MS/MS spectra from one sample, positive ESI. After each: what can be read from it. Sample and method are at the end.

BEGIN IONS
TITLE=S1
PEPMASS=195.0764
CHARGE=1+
51.017 3
58.066 4
84.081 5
133.075 4
135.044 9 C8H7O2+ (loss of CH4N2O)
136.047 14
138.066 5
149.071 100 C8H9N2O+ (loss of CH2O2)
151.087 9 C8H11N2O+ (loss of CO2)
195.076 61 C9H11N2O3+ (precursor)
END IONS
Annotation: Ion C9H11N2O3+, likely [M+H]+ of C9H10N2O3; structure open. Confidence 0.79. RT 0.4 min.
Ranked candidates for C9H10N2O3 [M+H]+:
- 2-(pyridine-3-carbonylamino)propanoic acid, CC(NC(=O)c1cccnc1)C(=O)O 0.12
- 2-[(6-methylpyridine-3-carbonyl)amino]acetic acid, Cc1ccc(C(=O)NCC(=O)O)cn1 (in silico) 0.05
- not listed 0.83

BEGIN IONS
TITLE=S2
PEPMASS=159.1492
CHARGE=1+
55.935 6
71.049 7 C4H7O+ (loss of C4H12N2)
72.081 44 C4H10N+ (loss of C4H9NO)
100.076 12 C5H10NO+ (loss of C3H9N)
113.964 8
116.966 7
130.982 8
131.974 5
142.123 100 C8H16NO+ (loss of NH3)
159.149 19 C8H19N2O+ (precursor)
END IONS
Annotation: Ion C8H19N2O+, likely [M+H]+ of C8H18N2O; structure open. Confidence 0.96. RT 0.4 min.
Ranked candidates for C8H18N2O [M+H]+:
- putrescine-C4:0, CCCC(=O)NCCCCN 0.30
- not listed 0.70

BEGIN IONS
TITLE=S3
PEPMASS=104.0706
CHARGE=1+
58.066 100 C3H8N+ (loss of CH2O2)
60.081 9 C3H10N+ (loss of CO2)
60.987 5
78.997 13
97.008 77
99.003 4
104.071 17 C4H10NO2+ (precursor)
END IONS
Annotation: Ion C4H10NO2+, likely [M+H]+ of C4H9NO2; structure open. Likely class: Carboxylic acids and derivatives. Confidence 0.99. RT 0.5 min.
Ranked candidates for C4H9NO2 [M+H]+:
- 3-aminoisobutanoic acid, CC(CN)C(=O)O 0.26
- 2-aminobutyric acid, CCC(N)C(=O)O 0.07
- Methyl L-alaninate, COC(=O)C(C)N 0.07
- not listed 0.60

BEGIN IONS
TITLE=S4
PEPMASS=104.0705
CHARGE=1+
58.066 100 C3H8N+ (loss of CH2O2)
60.987 5
78.997 11
97.008 69
99.003 5
104.070 19 C4H10NO2+ (precursor)
END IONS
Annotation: Ion C4H10NO2+, likely [M+H]+ of C4H9NO2; structure open. Likely class: Carboxylic acids and derivatives. Confidence 0.99. RT 0.8 min.
Ranked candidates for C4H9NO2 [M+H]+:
- 3-aminoisobutanoic acid, CC(CN)C(=O)O 0.26
- 2-aminobutyric acid, CCC(N)C(=O)O 0.07
- Methyl L-alaninate, COC(=O)C(C)N 0.07
- not listed 0.60

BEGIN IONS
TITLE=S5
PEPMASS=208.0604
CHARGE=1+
59.955 5
84.960 8
149.060 16 C9H9O2+ (loss of CHNO2)
162.055 100 C9H8NO2+ (loss of CH2O2)
184.969 7
190.049 6 C10H8NO3+ (loss of H2O)
END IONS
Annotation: Ion C10H10NO4+, likely [M+H]+ of C10H9NO4; structure open. Confidence 0.89. RT 1.5 min.

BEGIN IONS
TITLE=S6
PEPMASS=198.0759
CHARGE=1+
122.060 7 C7H8NO+ (loss of C2H4O3)
123.044 11 C7H7O2+ (loss of C2H5NO2)
140.070 100 C7H10NO2+ (loss of C2H2O2)
150.055 3
174.985 5
198.076 10 C9H12NO4+ (precursor)
END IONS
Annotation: Ion C9H12NO4+, likely [M+H]+ of C9H11NO4; structure open. Confidence 1.00. RT 1.6 min.
Ranked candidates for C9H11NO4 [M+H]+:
- 2-hydroxy-N-(2-hydroxy-4-methoxyphenyl)acetamide, COc1ccc(NC(=O)CO)c(O)c1 0.17
- COc1ccc(O)c(NC(=O)CO)c1 (in silico) 0.03
- not listed 0.80

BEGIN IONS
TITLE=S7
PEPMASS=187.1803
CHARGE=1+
71.086 12 C5H11+ (*CCCCC)
72.081 43 C4H10N+ (*CCCCN)
89.107 4 C4H13N2+ (*NCCCCN)
99.080 13 C6H11O+ (*C(=O)CCCCC)
99.105 3
128.107 6 C7H14NO+ (*CNC(=O)CCCCC)
170.154 100 C10H20NO+ (loss of NH3)
187.180 24 C10H23N2O+ (precursor)
END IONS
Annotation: [M+H]+ of putrescine-C6:0 (C10H22N2O); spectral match. CCCCCC(=O)NCCCCN. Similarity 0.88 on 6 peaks. RT 1.7 min.

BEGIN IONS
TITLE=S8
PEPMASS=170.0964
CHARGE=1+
50.018 3
64.046 4
86.935 4
128.062 4 C10H8+•
128.971 5
143.085 15 C11H11+ (loss of HCN)
146.981 5
155.073 20 C11H9N+•
168.080 13
170.096 100 C12H12N+ (precursor)
END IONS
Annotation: Composition C12H12N+; not identified further. Confidence 0.93. RT 2.5 min.

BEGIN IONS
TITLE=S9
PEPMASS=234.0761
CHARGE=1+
108.024 2
117.069 2
138.084 2
160.076 15 C10H10NO+ (loss of C2H2O3)
174.055 4 C10H8NO2+ (loss of C2H4O2)
188.070 42 C11H10NO2+ (loss of CH2O2)
216.066 8 C12H10NO3+ (loss of H2O)
234.076 100 C12H12NO4+ (precursor)
END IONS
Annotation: Ion C12H12NO4+, likely [M+H]+ of C12H11NO4; structure open. Confidence 0.93. RT 2.6 min.

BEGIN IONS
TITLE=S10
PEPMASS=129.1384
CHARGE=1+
58.065 9 C3H8N+ (loss of C4H9N)
72.081 4 C4H10N+ (loss of C3H7N)
84.081 21 C5H10N+ (loss of C2H7N)
97.008 9
112.112 100 C7H14N+ (loss of NH3)
129.138 64 C7H17N2+ (precursor)
END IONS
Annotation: Composition C7H17N2+; not identified further. Likely class: Organonitrogen compounds. Confidence 1.00. RT 2.7 min.

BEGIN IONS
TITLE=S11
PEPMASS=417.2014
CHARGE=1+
72.081 48 C4H10N+
123.044 26 C7H7O2+
165.054 20 C9H9O3+
235.143 5 C13H19N2O2+
236.128 100 C13H18NO3+
253.155 71 C13H21N2O3+
417.202 25 C22H29N2O6+ (precursor)
END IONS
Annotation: Ion C22H29N2O6+, likely [M+H]+ of C22H28N2O6; structure open. Likely class: Phenols. Confidence 0.99. RT 2.8 min.
Ranked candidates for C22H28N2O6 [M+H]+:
- O=C(CCc1ccc(O)c(O)c1)NCCCCNC(=O)CCc1ccc(O)c(O)c1 (in silico) 0.20
- O=C(CCc1ccc(O)cc1O)NCCCCNC(=O)CCc1ccc(O)cc1O 0.04
- not listed 0.76

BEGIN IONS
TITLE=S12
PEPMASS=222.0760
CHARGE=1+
72.081 13
107.049 79 C7H7O+
108.052 6
121.065 4
162.055 100 C9H8NO2+ (loss of C2H4O2)
190.050 10 C10H8NO3+ (loss of CH4O)
206.118 23
207.121 5
END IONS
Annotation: Ion C11H12NO4+, likely [M+H]+ of C11H11NO4; structure open. Confidence 0.90. RT 2.8 min.

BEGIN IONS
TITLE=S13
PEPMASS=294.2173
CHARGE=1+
72.081 55 C4H10N+
107.049 10 C7H7O+
149.059 4
206.117 100 C12H16NO2+ (loss of C4H12N2)
223.144 11 C12H19N2O2+ (loss of C4H9N)
277.191 34 C16H25N2O2+ (loss of NH3)
294.217 32 C16H28N3O2+ (precursor)
END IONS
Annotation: Composition C16H28N3O2+; not identified further. Likely class: Phenols. Confidence 1.00. RT 2.8 min.

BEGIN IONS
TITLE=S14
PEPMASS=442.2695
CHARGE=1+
72.081 44 C4H10N+
107.049 14 C7H7O+
205.133 19 C12H17N2O+
206.118 100 C12H16NO2+
220.133 8 C13H18NO2+
276.207 8 C16H26N3O+
277.191 8 C16H25N2O2+
294.218 6 C16H28N3O2+
425.243 6 C25H33N2O4+ (loss of NH3)
442.270 58 C25H36N3O4+ (precursor)
END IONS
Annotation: Ion C25H36N3O4+, likely [M+H]+ of C25H35N3O4; structure open. Likely class: Phenols. Confidence 0.97. RT 2.8 min.
Ranked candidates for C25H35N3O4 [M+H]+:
- NCCCCN(CCCNC(=O)CCc1ccc(O)cc1)C(=O)CCc1ccc(O)cc1 (in silico) 0.17
- O=C(CCc1ccc(O)cc1)NCCCCNCCCNC(=O)CCc1ccc(O)cc1 (in silico) 0.03
- not listed 0.80

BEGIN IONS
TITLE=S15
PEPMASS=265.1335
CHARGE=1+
52.957 5
91.054 16 C7H7+
118.861 5
119.049 37 C8H7O+
120.057 34 C8H8O+•
146.037 5
237.139 8 C16H17N2+ (loss of CO)
247.076 5
247.123 7 C17H15N2+ (loss of H2O)
265.133 100 C17H17N2O+ (precursor)
END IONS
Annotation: Composition C17H17N2O+; not identified further. Confidence 0.97. RT 2.9 min.

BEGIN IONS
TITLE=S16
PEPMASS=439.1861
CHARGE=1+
72.081 28 C4H10N+
201.054 100 C12H9O3+
256.060 66 C14H10NO4+
291.065 9 C18H11O4+
298.107 26 C17H16NO4+
315.134 5 C17H19N2O4+
323.091 42 C19H15O5+
422.159 42 C24H24NO6+ (loss of NH3)
439.186 83 C24H27N2O6+ (precursor)
END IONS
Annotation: Tentative composition C24H27N2O6+. Confidence 0.88. RT 3.0 min.

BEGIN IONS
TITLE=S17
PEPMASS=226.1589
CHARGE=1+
91.054 100 C7H7+
134.096 31 C9H12N+ (loss of C7H8)
181.101 16 C14H13+ (loss of C2H7N)
226.159 72 C16H20N+ (precursor)
END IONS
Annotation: Composition C16H20N+; not identified further. Likely class: Benzene and substituted derivatives. Confidence 1.00. RT 3.0 min.

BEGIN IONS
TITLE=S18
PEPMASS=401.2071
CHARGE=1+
72.081 76 C4H10N+
107.049 28 C7H7O+
123.044 24 C7H7O2+
149.059 9 C9H9O2+
165.055 18 C9H9O3+
220.133 100 C13H18NO2+
236.128 97 C13H18NO3+
237.160 65 C13H21N2O2+
253.154 68 C13H21N2O3+
401.207 42 C22H29N2O5+ (precursor)
END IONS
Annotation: Ion C22H29N2O5+, likely [M+H]+ of C22H28N2O5; structure open. Likely class: Phenols. Confidence 0.99. RT 3.0 min.
Ranked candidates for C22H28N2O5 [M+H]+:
- O=C(CCc1ccc(O)cc1)NCCCCNC(=O)CCc1ccc(O)c(O)c1 (in silico) 0.21
- not listed 0.79

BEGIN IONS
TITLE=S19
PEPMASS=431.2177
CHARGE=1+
72.081 100 C4H10N+
123.044 23 C7H7O2+
137.060 43 C8H9O2+
165.054 23 C9H9O3+
216.123 24 C10H18NO4+
236.128 100 C13H18NO3+
250.144 87 C14H20NO3+
253.154 72 C13H21N2O3+
267.170 67 C14H23N2O3+
431.214 42 C23H31N2O6+ (precursor)
END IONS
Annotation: Ion C23H31N2O6+, likely [M+H]+ of C23H30N2O6; structure open. Confidence 0.98. RT 3.1 min.
Ranked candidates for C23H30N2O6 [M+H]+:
- COc1cc(CCC(=O)NCCCCNC(=O)CCc2ccc(O)c(O)c2)ccc1O (in silico) 0.20
- COc1ccc(CCC(=O)NCCCCNC(=O)CCc2ccc(O)c(O)c2)cc1O (in silico) 0.03
- not listed 0.77

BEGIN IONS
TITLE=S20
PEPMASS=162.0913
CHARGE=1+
134.060 3
144.081 100 C10H10N+ (loss of H2O)
162.091 29 C10H12NO+ (precursor)
END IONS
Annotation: Ion C10H12NO+, likely [M+H]+ of C10H11NO; structure open. Likely class: Indoles and derivatives. Confidence 0.97. RT 3.2 min.
Ranked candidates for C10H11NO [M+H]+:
- Indole-3-ethanol, OCCc1c[nH]c2ccccc12 0.32
- 2-(2H-isoindol-5-yl)ethanol, OCCc1ccc2c[nH]cc2c1 0.03
- not listed 0.65

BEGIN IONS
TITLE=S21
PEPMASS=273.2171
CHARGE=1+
57.070 16 C4H9+ (*CCCC)
84.081 100 C5H10N+
127.111 6 C8H15O+ (*C(=O)CCCCCCC)
129.102 87 C6H13N2O+
130.086 45 C6H12NO2+ (*C(CCCCN)C(=O)O)
147.113 34 C6H15N2O2+ (*NC(CCCCN)C(=O)O)
210.185 6 C13H24NO+ (loss of CH5NO2)
255.206 5 C14H27N2O2+ (loss of H2O)
256.191 3 C14H26NO3+ (loss of NH3)
273.217 48 C14H29N2O3+ (precursor)
END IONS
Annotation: [M+H]+ of Lys-C8:0 (C14H28N2O3); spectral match. C(CCC)CCCC(=O)NC(CCCCN)C(=O)O. RT 3.3 min.

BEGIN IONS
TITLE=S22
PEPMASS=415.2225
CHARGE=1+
72.081 79 C4H10N+
107.049 24 C7H7O+
137.060 45 C8H9O2+
149.059 12 C9H9O2+
179.070 11 C10H11O3+
220.133 100 C13H18NO2+
237.160 69 C13H21N2O2+
250.144 75 C14H20NO3+
267.170 60 C14H23N2O3+
415.222 35 C23H31N2O5+ (precursor)
END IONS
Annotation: Ion C23H31N2O5+, likely [M+H]+ of C23H30N2O5; structure open. Likely class: Phenols. Confidence 0.98. RT 3.4 min.
Ranked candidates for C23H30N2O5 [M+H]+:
- COc1cc(CCC(=O)NCCCCNC(=O)CCc2ccc(O)cc2)ccc1O (in silico) 0.20
- not listed 0.80

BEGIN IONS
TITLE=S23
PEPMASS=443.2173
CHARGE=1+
70.065 10 C4H8N+
72.081 8 C4H10N+
137.059 4 C8H9O2+
145.028 32 C9H5O2+
177.055 100 C10H9O3+
179.071 3
250.144 18 C14H20NO3+
267.141 3
267.170 53 C14H23N2O3+
END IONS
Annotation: Composition C24H31N2O6+; not identified further. Confidence 0.95. RT 3.5 min.

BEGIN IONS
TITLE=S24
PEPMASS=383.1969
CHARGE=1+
72.081 15 C4H10N+
103.054 8 C8H7+
115.086 6 C5H11N2O+
131.049 100 C9H7O+
202.122 22 C13H16NO+
219.149 18 C13H19N2O+
236.128 12 C13H18NO3+
253.155 10 C13H21N2O3+
279.134 11 C14H19N2O4+
383.195 16 C22H27N2O4+ (precursor)
END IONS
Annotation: Ion C22H27N2O4+, likely [M+H]+ of C22H26N2O4; structure open. Confidence 0.97. RT 3.9 min.
Ranked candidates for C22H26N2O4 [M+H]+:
- O=C(C=Cc1ccccc1)NCCCCNC(=O)CCc1ccc(O)c(O)c1 (in silico) 0.19
- not listed 0.81

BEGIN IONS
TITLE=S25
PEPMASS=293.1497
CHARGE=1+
72.081 13 C4H10N+
91.867 10
98.060 24 C5H8NO+
115.087 46 C5H11N2O+
119.128 6
137.060 100 C8H9O2+
END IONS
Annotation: Composition C15H21N2O4+; not identified further. Confidence 0.98. RT 4.0 min.

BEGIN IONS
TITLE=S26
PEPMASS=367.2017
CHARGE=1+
72.081 13 C4H10N+
103.054 6 C8H7+
107.049 5 C7H7O+
131.049 100 C9H7O+
202.122 24 C13H16NO+
219.150 20 C13H19N2O+
220.133 20 C13H18NO2+
237.160 7 C13H21N2O2+
263.138 8
367.200 12 C22H27N2O3+ (precursor)
END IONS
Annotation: Ion C22H27N2O3+, likely [M+H]+ of C22H26N2O3; structure open. Confidence 0.89. RT 4.1 min.
Ranked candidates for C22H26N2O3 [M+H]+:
- O=C(C=Cc1ccccc1)NCCCCNC(=O)CCc1ccc(O)cc1 (in silico) 0.13
- O=C(C=Cc1ccccc1)NCCCCNC(=O)C(O)Cc1ccccc1 (in silico) 0.05
- not listed 0.82

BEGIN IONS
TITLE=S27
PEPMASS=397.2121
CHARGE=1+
72.081 11 C4H10N+
103.054 6 C8H7+
131.049 100 C9H7O+
202.122 23 C13H16NO+
219.150 19 C13H19N2O+
249.160 6 C14H21N2O2+
250.143 10 C14H20NO3+
267.170 14 C14H23N2O3+
293.151 6
397.213 10 C23H29N2O4+ (precursor)
END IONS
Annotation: Ion C23H29N2O4+, likely [M+H]+ of C23H28N2O4; structure open. Likely class: Cinnamic acids and derivatives. Confidence 0.92. RT 4.2 min.
Ranked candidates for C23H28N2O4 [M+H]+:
- COc1cc(CCC(=O)NCCCCNC(=O)C=Cc2ccccc2)ccc1O (in silico) 0.20
- not listed 0.80

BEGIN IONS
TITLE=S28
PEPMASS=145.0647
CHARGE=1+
62.929 1
97.008 1
103.054 2 C8H7+ (loss of C2H2O)
115.054 2 C9H7+ (loss of CH2O)
117.070 25 C9H9+ (loss of CO)
121.966 5
122.019 15
127.054 1 C10H7+ (loss of H2O)
145.065 100 C10H9O+ (precursor)
END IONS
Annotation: Composition C10H9O+; not identified further. Confidence 1.00. RT 4.3 min.

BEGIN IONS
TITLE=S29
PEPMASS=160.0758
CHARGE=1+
51.077 4
55.950 4
55.953 4
118.065 8 C8H8N+ (loss of C2H2O)
132.044 10 C8H6NO+ (loss of C2H4)
132.081 30 C9H10N+ (loss of CO)
143.151 5
160.076 100 C10H10NO+ (precursor)
END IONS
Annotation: Composition C10H10NO+; not identified further. Confidence 1.00. RT 4.9 min.

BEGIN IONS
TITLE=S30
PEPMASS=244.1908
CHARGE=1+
55.055 4
57.070 21 C4H9+
72.081 100 C4H10N+
100.112 11 C6H14N+
107.967 4
118.086 59 C5H12NO2+
127.112 6 C8H15O+
146.117 5 C7H16NO2+ (loss of C6H10O)
184.206 6
198.185 4
END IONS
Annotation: Ion C13H26NO3+, likely [M+H]+ of C13H25NO3; structure open. Likely class: Carboxylic acids and derivatives. Confidence 0.99. RT 5.0 min.
Ranked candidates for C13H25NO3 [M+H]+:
- 2-(octanoylamino)pentanoic acid, CCCCCCCC(=O)NC(CCC)C(=O)O 0.43
- Val-C8:0, CCCCCCCC(=O)NC(C(=O)O)C(C)C 0.11
- not listed 0.46

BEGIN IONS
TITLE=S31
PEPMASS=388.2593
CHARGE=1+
76.076 47 C3H10NO+
105.070 19 C8H9+
106.073 15
127.086 11 C6H11N2O+
159.092 100 C10H11N2+
187.087 28 C11H11N2O+
241.192 15 C13H25N2O2+
285.195 41 C18H25N2O+
313.191 11 C19H25N2O2+ (loss of C3H9NO)
370.248 13 C22H32N3O2+ (loss of H2O)
END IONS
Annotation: Ion C22H34N3O3+, likely [M+H]+ of C22H33N3O3; structure open. Confidence 0.99. RT 5.1 min.

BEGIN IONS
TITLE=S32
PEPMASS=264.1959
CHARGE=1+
57.070 6 C4H9+ (*CCCC)
121.065 100 C8H9O+
138.091 29 C8H12NO+
264.196 12 C16H26NO2+ (precursor)
END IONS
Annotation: C16H25NO2, [M+H]+, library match (level 2). SMILES CCCCCCCC(=O)NCCc1ccc(O)cc1. RT 5.1 min.

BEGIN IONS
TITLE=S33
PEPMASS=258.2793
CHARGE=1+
57.070 22 C4H9+
72.081 6 C4H10N+
86.096 100 C5H12N+
90.091 8 C4H12NO+
127.111 6 C8H15O+
132.102 58
258.279 93 C16H36NO+ (precursor)
END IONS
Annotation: Composition C16H36NO+; not identified further. Confidence 1.00. RT 5.3 min.

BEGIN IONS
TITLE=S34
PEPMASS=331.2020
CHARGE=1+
57.070 6
64.978 7
78.972 6
146.060 8 C9H8NO+
159.092 36 C10H11N2+ tryptophan immonium
188.070 100 C11H10NO2+ (*C(Cc1c[nH]c2ccccc12)C(=O)O)
205.097 34 C11H13N2O2+ (*NC(Cc1c[nH]c2ccccc12)C(=O)O)
285.196 12 C18H25N2O+ (loss of CH2O2)
315.047 7
316.324 7
END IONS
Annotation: [M+H]+ of Trp-C8:0 (C19H26N2O3); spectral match. CCCCCCCC(=O)NC(Cc1c[nH]c2ccccc12)C(=O)O. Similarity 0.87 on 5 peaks. RT 5.3 min.

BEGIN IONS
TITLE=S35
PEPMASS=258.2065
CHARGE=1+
57.070 24 C4H9+
72.081 3
86.096 100 C5H12N+
90.091 6
109.101 4 C8H13+
127.111 4 C8H15O+
132.102 73 C6H14NO2+
147.858 4
196.099 4
END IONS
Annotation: Putatively Leu-C8:0 (C14H27NO3, [M+H]+): CCCCCCCC(=O)NC(CC(C)C)C(=O)O Stereochemistry is not determined. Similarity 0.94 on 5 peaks. RT 5.3 min.

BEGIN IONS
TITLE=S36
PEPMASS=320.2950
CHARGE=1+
58.066 33 C3H8N+
91.054 34 C7H7+
125.144 6
320.295 100 C21H38NO+ (precursor)
END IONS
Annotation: Composition C21H38NO+; not identified further. Confidence 0.93. RT 5.4 min.
Ranked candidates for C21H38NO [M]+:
- benzyl-(2-hydroxydodecyl)-dimethylazanium, CCCCCCCCCCC(O)C[N+](C)(C)Cc1ccccc1 0.30
- benzyl-(12-hydroxydodecyl)-dimethylazanium, C[N+](C)(CCCCCCCCCCCCO)Cc1ccccc1 0.03
- not listed 0.67

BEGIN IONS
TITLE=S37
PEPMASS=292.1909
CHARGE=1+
57.070 14 C4H9+ (*CCCC)
120.081 100 C8H10N+ phenylalanine immonium
127.112 4 C8H15O+ (*C(=O)CCCCCCC)
166.086 72 C9H12NO2+ (*NC(Cc1ccccc1)C(=O)O)
END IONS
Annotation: [M+H]+ of Phe-C8:0 (C17H25NO3); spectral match. c1ccccc1CC(NC(=O)CCCCCCC)C(=O)O. RT 5.4 min.

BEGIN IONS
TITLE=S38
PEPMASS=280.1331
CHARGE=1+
105.070 73 C8H9+
130.065 3
143.073 5
156.081 8 C11H10N+
188.070 10 C11H10NO2+ (loss of C7H8)
202.086 7 C12H12NO2+ (loss of C6H6)
234.128 100 C17H16N+ (loss of CH2O2)
280.133 30 C18H18NO2+ (precursor)
END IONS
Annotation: Ion C18H18NO2+, likely [M+H]+ of C18H17NO2; structure open. Confidence 1.00. RT 5.9 min.

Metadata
Source given for the study: environmental samples
MS platform: Q Exactive
Study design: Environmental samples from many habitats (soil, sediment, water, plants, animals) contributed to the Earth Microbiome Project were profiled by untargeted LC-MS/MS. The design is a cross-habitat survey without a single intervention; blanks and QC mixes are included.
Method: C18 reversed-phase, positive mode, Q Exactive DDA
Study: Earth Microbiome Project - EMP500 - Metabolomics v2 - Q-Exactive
